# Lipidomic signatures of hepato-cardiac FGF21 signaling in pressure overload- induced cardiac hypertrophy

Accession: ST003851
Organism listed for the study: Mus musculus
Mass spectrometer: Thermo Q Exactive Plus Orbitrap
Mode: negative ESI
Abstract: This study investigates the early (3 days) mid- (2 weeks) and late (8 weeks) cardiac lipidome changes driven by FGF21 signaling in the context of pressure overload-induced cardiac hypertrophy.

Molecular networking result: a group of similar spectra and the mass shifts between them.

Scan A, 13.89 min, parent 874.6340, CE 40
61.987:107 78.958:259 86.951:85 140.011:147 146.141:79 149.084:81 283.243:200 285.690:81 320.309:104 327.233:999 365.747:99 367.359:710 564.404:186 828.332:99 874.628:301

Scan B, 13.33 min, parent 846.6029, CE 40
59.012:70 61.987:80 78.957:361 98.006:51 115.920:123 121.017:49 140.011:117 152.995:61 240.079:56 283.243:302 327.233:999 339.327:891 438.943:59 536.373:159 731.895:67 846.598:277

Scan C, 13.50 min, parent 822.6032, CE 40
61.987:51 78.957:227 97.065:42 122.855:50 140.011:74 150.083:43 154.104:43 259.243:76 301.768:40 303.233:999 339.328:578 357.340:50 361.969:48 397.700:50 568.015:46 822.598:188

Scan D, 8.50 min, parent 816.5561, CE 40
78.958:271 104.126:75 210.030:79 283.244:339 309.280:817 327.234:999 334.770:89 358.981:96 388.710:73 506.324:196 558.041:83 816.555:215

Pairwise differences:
B - D: 30.047 (+C2H6)
A - B: 28.031 (+C2H4)
B - C: 24.000 (+C2)

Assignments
B: [M-H]- of PE 22:0_22:6, C49H86NO8P (rule-based lipid annotation).
D: Likely formula C47H80NO8P ([M-H]-, ion C47H79NO8P-). Class: Glycerophospholipids.
A: PE 22:6_24:0, C51H90NO8P, [M-H]-; phosphatidylethanolamine by its class-specific fragments.
C: Fragments are those of a phosphatidylethanolamine. Mass fits PE 20:4_22:0, C47H86NO8P, as [M-H]-.
